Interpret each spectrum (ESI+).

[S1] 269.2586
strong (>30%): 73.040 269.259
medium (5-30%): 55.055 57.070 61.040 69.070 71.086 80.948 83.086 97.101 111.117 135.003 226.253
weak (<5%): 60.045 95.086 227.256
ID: C16H33N2O+; most likely C16H32N2O as [M+H]+. No structure assigned. Retention 282 s.

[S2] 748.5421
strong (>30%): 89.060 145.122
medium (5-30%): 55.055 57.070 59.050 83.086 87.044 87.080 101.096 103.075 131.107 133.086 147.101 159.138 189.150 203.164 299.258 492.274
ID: C36H78NO14+; most likely C36H74O14 as [M+NH4]+. No structure assigned. Class: Organooxygen compounds. Retention 283 s.

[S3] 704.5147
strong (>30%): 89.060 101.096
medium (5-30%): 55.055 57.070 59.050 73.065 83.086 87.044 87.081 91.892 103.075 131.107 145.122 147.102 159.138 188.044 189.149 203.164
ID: C34H74NO13+; most likely C34H70O13 as [M+NH4]+. No structure assigned. Class: Organooxygen compounds. Retention 285 s.

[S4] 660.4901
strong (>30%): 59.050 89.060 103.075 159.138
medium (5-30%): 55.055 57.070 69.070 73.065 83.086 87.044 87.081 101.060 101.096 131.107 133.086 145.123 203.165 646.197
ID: C32H70NO12+; most likely C32H66O12 as [M+NH4]+. No structure assigned. Retention 288 s.

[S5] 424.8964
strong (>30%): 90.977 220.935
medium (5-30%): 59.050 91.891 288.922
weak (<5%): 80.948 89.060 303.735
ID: Unknown. Retention 291 s.

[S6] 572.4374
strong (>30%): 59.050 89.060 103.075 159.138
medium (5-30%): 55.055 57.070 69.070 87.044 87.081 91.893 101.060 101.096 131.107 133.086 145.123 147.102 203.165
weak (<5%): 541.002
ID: C28H62NO10+; most likely C28H58O10 as [M+NH4]+. No structure assigned. Retention 293 s.

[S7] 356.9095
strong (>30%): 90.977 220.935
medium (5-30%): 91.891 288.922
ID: Unassigned. Retention 300 s.

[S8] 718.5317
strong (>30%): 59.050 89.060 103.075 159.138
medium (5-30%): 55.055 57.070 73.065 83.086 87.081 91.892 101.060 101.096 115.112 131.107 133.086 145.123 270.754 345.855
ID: C35H76NO13+; most likely C35H72O13 as [M+NH4]+. No structure assigned. Retention 302 s.

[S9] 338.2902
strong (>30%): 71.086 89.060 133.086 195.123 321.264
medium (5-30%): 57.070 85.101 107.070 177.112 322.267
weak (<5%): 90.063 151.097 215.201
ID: C17H40NO5+; most likely C17H36O5 as [M+NH4]+. No structure assigned. Class: Organooxygen compounds. Retention 305 s.
Chance of each structure for C17H36O5 [M+NH4]+: 2-[2-[2-(2-nonoxyethoxy)ethoxy]ethoxy]ethanol, CCCCCCCCCOCCOCCOCCOCCO: 0.29; 2-[2-[2-[2-(7-methyloctoxy)ethoxy]ethoxy]ethoxy]ethanol, CC(C)CCCCCCOCCOCCOCCOCCO: 0.18; 2-[2-[2-[2-(6-methyloctoxy)ethoxy]ethoxy]ethoxy]ethanol, CCC(C)CCCCCOCCOCCOCCOCCO: 0.09; none of these: 0.44

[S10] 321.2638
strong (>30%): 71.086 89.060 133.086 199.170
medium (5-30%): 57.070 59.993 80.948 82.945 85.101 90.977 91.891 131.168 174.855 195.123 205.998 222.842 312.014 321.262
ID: C17H37O5+; most likely C17H36O5 as [M+H]+. No structure assigned. Retention 305 s.
Chance of each structure for C17H36O5 [M+H]+: 2-[2-[2-(2-nonoxyethoxy)ethoxy]ethoxy]ethanol, CCCCCCCCCOCCOCCOCCOCCO: 0.53; 2-[2-[2-[2-(3-methyloctoxy)ethoxy]ethoxy]ethoxy]ethanol, CCCCCC(C)CCOCCOCCOCCOCCO: 0.04; none of these: 0.43

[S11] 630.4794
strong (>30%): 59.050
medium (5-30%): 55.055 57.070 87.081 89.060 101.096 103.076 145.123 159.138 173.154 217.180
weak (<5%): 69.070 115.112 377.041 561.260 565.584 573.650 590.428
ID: C31H68NO11+; most likely C31H64O11 as [M+NH4]+. No structure assigned. Retention 310 s.

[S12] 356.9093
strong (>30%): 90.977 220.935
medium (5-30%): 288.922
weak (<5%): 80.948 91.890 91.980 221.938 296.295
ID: Not annotated. Retention 319 s.

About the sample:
Organism: Homo sapiens
Acquired on: Q Exactive
Study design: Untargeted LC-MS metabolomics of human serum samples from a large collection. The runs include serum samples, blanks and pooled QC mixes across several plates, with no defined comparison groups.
Material: serum
Study: U19 T1000 Serum Untargeted Metabolomics
Repository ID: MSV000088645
